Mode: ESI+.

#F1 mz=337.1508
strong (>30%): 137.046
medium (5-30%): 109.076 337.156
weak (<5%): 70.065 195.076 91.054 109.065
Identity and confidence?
C15H21N4O5+; most likely C15H20N4O5 as [M+H]+. No structure assigned. Estimated probability 0.86. Retention time: 2.2 min.
Peak formulas, by exact mass: 109.076 C6H9N2+ | 137.046 C5H5N4O+

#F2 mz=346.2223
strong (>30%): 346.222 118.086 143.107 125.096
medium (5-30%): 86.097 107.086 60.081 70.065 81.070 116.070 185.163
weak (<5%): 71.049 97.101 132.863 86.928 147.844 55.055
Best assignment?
Best ion formula, uncertain: C17H32NO6+. Estimated probability 0.55. Retention time: 2.3 min.
Peak formulas, by exact mass: 55.055 C4H7+ | 60.081 C3H10N+ | 70.065 C4H8N+ | 71.049 C4H7O+ | 81.070 C6H9+ | 86.097 C5H12N+ | 97.101 C7H13+ | 107.086 C8H11+ | 116.070 C5H10NO2+ | 118.086 C5H12NO2+ | 125.096 C8H13O+ | 143.107 C8H15O2+ | 346.222 C17H32NO6+ precursor

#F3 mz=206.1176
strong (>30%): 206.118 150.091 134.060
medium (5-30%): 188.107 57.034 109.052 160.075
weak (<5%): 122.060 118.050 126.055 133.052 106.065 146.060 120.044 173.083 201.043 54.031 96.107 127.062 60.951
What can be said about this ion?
C12H16NO2+; most likely C12H15NO2 as [M+H]+. No structure assigned. Estimated probability 0.88. Retention time: 2.3 min.
Peak formulas, by exact mass: 57.034 C3H5O+ | 106.065 C7H8N+ | 109.052 C6H7NO+• | 122.060 C7H8NO+ loss of C5H8O | 126.055 C6H8NO2+ loss of C6H8 | 134.060 C8H8NO+ loss of C4H8O | 146.060 C9H8NO+ loss of C3H8O | 150.091 C9H12NO+ loss of C3H4O | 160.075 C10H10NO+ loss of C2H6O | 188.107 C12H14NO+ loss of H2O | 206.118 C12H16NO2+ precursor

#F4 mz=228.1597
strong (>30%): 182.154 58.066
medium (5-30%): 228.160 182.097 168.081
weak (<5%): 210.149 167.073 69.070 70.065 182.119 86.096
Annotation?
C12H22NO3+; most likely C12H21NO3 as [M+H]+. No structure assigned. Class: Carboxylic acids and derivatives. Estimated probability 0.71. Retention time: 2.3 min.
Peak formulas, by exact mass: 58.066 C3H8N+ | 182.154 C11H20NO+ loss of CH2O2 | 228.160 C12H22NO3+ precursor

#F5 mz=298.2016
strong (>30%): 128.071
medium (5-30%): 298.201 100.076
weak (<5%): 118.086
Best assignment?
Best ion formula, uncertain: C16H28NO4+. Another ion of the same compound would help confirm this. Estimated probability 0.71. Retention time: 2.4 min.
Peak formulas, by exact mass: 100.076 C5H10NO+ | 128.071 C6H10NO2+ | 298.201 C16H28NO4+ precursor

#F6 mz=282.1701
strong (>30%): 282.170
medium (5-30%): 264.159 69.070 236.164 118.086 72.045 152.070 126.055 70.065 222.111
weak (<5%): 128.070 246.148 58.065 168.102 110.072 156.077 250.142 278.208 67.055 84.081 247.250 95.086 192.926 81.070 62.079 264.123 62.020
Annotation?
Ion formula C15H24NO4+; adduct and structure open. Estimated probability 0.99. Retention time: 2.4 min.
Peak formulas, by exact mass: 58.065 C3H8N+ | 67.055 C5H7+ | 69.070 C5H9+ | 70.065 C4H8N+ | 72.045 C3H6NO+ | 81.070 C6H9+ | 84.081 C5H10N+ | 95.086 C7H11+ | 118.086 C5H12NO2+ | 126.055 C6H8NO2+ | 128.070 C6H10NO2+ | 152.070 C8H10NO2+ | 168.102 C9H14NO2+ | 236.164 C14H22NO2+ loss of CH2O2 | 264.159 C15H22NO3+ loss of H2O | 282.170 C15H24NO4+ precursor

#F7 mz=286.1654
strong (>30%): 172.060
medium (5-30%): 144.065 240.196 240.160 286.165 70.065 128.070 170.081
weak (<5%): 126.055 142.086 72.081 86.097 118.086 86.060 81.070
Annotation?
C14H24NO5+; most likely C14H23NO5 as [M+H]+. No structure assigned. Estimated probability 0.93. Retention time: 2.4 min.
Peak formulas, by exact mass: 70.065 C4H8N+ | 126.055 C6H8NO2+ | 128.070 C6H10NO2+ | 144.065 C6H10NO3+ | 170.081 C8H12NO3+ | 172.060 C7H10NO4+ | 240.160 C13H22NO3+ loss of CH2O2 | 286.165 C14H24NO5+ precursor

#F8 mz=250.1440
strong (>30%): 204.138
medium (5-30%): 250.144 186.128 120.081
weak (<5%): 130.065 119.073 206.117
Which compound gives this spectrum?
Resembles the [M+H]+ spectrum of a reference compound (CC(O)CNC(Cc1ccccc1)C(=O)O, m/z 224.1281); the precursor differs by +C2H2. Ion C14H20NO3+, neutral C14H19NO3. Reads as C2H2 more (two carbons and a double bond). Treat the relationship as a lead only. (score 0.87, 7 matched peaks). Retention time: 2.4 min.
Peak formulas, by exact mass: 120.081 C8H10N+ | 186.128 C13H16N+ loss of CH2O2 + H2O | 204.138 C13H18NO+ loss of CH2O2 | 206.117 C12H16NO2+ loss of C2H4O | 250.144 C14H20NO3+ precursor

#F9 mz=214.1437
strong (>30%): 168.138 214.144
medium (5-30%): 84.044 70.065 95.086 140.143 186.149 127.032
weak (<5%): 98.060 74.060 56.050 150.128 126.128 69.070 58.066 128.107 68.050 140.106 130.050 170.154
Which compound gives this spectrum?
Ion formula C11H20NO3+; adduct and structure open. Estimated probability 1.00. Retention time: 2.5 min.
Peak formulas, by exact mass: 70.065 C4H8N+ | 84.044 C4H6NO+ | 95.086 C7H11+ | 140.143 C9H18N+ loss of C2H2O3 | 168.138 C10H18NO+ loss of CH2O2 | 186.149 C10H20NO2+ loss of CO | 214.144 C11H20NO3+ precursor

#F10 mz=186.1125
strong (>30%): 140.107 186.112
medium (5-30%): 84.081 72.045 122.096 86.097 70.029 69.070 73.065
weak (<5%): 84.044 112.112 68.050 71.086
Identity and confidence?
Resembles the [M+H]+ spectrum of 2-methyl-2-(piperidin-1-yl)propanoic acid (CC(C)(C(=O)O)N1CCCCC1, m/z 172.1332); the precursor differs by +O -H2. Likely C9H15NO3, observed as [M+H]+. Most simply CH2 oxidized to a carbonyl, position undetermined. The link is tentative. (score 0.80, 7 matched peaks). Retention time: 2.6 min.
Peak formulas, by exact mass: 69.070 C5H9+ | 70.029 C3H4NO+ | 72.045 C3H6NO+ | 84.044 C4H6NO+ | 84.081 C5H10N+ | 86.097 C5H12N+ | 140.107 C8H14NO+ loss of CH2O2 | 186.112 C9H16NO3+ precursor

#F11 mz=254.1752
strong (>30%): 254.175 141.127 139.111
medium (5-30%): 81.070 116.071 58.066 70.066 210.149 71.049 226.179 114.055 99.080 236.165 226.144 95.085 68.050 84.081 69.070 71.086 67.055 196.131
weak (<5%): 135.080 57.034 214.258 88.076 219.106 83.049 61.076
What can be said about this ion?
Ion formula C14H24NO3+; adduct and structure open. Estimated probability 0.98. Retention time: 2.6 min.
Peak formulas, by exact mass: 57.034 C3H5O+ | 58.066 C3H8N+ | 67.055 C5H7+ | 68.050 C4H6N+ | 69.070 C5H9+ | 70.066 C4H8N+ | 71.049 C4H7O+ | 71.086 C5H11+ | 81.070 C6H9+ | 83.049 C5H7O+ | 84.081 C5H10N+ | 88.076 C4H10NO+ | 95.085 C7H11+ | 99.080 C6H11O+ | 114.055 C5H8NO2+ | 116.071 C5H10NO2+ | 139.111 C9H15O+ | 141.127 C9H17O+ | 210.149 C12H20NO2+ loss of C2H4O | 226.144 C12H20NO3+ loss of C2H4 | 226.179 C13H24NO2+ loss of CO | 236.165 C14H22NO2+ loss of H2O | 254.175 C14H24NO3+ precursor

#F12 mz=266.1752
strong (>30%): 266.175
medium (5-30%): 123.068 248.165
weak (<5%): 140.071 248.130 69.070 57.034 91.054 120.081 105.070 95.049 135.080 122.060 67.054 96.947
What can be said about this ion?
Ion formula C15H24NO3+; adduct and structure open. Estimated probability 0.99. Retention time: 2.6 min.
Peak formulas, by exact mass: 57.034 C3H5O+ | 67.054 C5H7+ | 69.070 C5H9+ | 91.054 C7H7+ | 95.049 C6H7O+ | 105.070 C8H9+ | 120.081 C8H10N+ | 122.060 C7H8NO+ | 123.068 C7H9NO+• | 140.071 C7H10NO2+ | 248.165 C15H22NO2+ loss of H2O | 266.175 C15H24NO3+ precursor

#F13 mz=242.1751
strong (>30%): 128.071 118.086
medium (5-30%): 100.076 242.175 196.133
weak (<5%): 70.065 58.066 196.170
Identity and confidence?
C13H24NO3+; most likely C13H23NO3 as [M+H]+. No structure assigned. Estimated probability 0.79. Retention time: 2.6 min.
Peak formulas, by exact mass: 70.065 C4H8N+ | 100.076 C5H10NO+ | 118.086 C5H12NO2+ | 128.071 C6H10NO2+ | 196.133 C11H18NO2+ loss of C2H6O | 242.175 C13H24NO3+ precursor

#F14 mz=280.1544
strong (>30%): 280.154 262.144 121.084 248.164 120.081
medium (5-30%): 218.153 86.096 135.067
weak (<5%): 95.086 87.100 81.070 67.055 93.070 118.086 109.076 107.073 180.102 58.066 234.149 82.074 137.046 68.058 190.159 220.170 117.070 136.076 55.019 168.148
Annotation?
Ion formula C15H22NO4+; adduct and structure open. Estimated probability 0.99. Retention time: 2.7 min.
Peak formulas, by exact mass: 58.066 C3H8N+ | 67.055 C5H7+ | 81.070 C6H9+ | 86.096 C5H12N+ | 93.070 C7H9+ | 95.086 C7H11+ | 118.086 C5H12NO2+ | 120.081 C8H10N+ | 180.102 C10H14NO2+ | 218.153 C14H20NO+ loss of CH2O3 | 234.149 C14H20NO2+ loss of CH2O2 | 262.144 C15H20NO3+ loss of H2O | 280.154 C15H22NO4+ precursor

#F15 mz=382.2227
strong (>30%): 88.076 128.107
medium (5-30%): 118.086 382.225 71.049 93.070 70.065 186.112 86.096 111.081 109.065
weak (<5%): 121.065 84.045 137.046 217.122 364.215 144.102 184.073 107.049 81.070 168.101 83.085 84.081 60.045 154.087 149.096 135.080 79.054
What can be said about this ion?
C20H32NO6+; most likely C20H31NO6 as [M+H]+. No structure assigned. Estimated probability 0.78. Retention time: 2.8 min.
Peak formulas, by exact mass: 70.065 C4H8N+ | 71.049 C4H7O+ | 84.045 C4H6NO+ | 86.096 C5H12N+ | 88.076 C4H10NO+ | 93.070 C7H9+ | 109.065 C7H9O+ | 111.081 C7H11O+ | 118.086 C5H12NO2+ | 121.065 C8H9O+ | 128.107 C7H14NO+ | 186.112 C9H16NO3+ | 217.122 C14H17O2+ | 382.225 C20H32NO6+ precursor

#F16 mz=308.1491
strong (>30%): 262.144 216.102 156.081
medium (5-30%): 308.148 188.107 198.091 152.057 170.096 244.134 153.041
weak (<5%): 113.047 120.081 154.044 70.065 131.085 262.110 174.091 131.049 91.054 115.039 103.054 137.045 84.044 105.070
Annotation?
C16H22NO5+; most likely C16H21NO5 as [M+H]+. No structure assigned. Estimated probability 0.89. Retention time: 2.8 min.
Peak formulas, by exact mass: 120.081 C8H10N+ | 156.081 C11H10N+ | 170.096 C12H12N+ | 188.107 C12H14NO+ | 198.091 C13H12NO+ | 216.102 C13H14NO2+ loss of C3H8O3 | 244.134 C15H18NO2+ loss of CH2O2 + H2O | 262.144 C15H20NO3+ loss of CH2O2 | 308.148 C16H22NO5+ precursor

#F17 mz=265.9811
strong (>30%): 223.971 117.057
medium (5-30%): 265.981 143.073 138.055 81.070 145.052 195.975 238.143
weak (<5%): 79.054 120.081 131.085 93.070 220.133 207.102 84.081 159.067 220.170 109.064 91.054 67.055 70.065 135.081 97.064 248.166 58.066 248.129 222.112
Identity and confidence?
Best ion formula, uncertain: C11H9BrNO2+. Estimated probability 0.87. Retention time: 2.8 min.
Peak formulas, by exact mass: 79.054 C6H7+ | 117.057 C8H7N+• | 138.055 C7H8NO2+ | 143.073 C10H9N+• | 195.975 C8H7BrN+ loss of C3H2O2 | 223.971 C9H7BrNO+ loss of C2H2O | 265.981 C11H9BrNO2+ precursor

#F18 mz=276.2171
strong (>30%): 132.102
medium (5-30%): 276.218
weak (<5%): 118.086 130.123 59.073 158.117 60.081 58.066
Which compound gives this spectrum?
Best ion formula, uncertain: C14H30NO4+. Estimated probability 0.71. Retention time: 2.8 min.
Peak formulas, by exact mass: 118.086 C5H12NO2+ | 132.102 C6H14NO2+ | 276.218 C14H30NO4+ precursor

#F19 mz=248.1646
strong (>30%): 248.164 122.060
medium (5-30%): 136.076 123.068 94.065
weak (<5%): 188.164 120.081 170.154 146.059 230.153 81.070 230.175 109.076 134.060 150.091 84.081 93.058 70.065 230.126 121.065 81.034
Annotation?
C15H22NO2+; most likely C15H21NO2 as [M+H]+. No structure assigned. Estimated probability 0.71. Retention time: 2.9 min.
Peak formulas, by exact mass: 81.070 C6H9+ | 94.065 C6H8N+ | 120.081 C8H10N+ | 122.060 C7H8NO+ | 123.068 C7H9NO+• | 136.076 C8H10NO+ | 146.059 C9H8NO+ | 230.153 C15H20NO+ loss of H2O | 248.164 C15H22NO2+ precursor

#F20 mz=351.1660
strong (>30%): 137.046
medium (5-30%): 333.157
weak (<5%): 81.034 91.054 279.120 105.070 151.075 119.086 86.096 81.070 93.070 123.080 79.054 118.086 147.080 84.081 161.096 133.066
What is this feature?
Best ion formula, uncertain: C16H23N4O5+. Estimated probability 0.69. Retention time: 2.9 min.
Peak formulas, by exact mass: 81.034 C5H5O+ | 137.046 C5H5N4O+ | 333.157 C16H21N4O4+ loss of H2O

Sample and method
Source given for the study: environmental samples
MS platform: Q Exactive
Method: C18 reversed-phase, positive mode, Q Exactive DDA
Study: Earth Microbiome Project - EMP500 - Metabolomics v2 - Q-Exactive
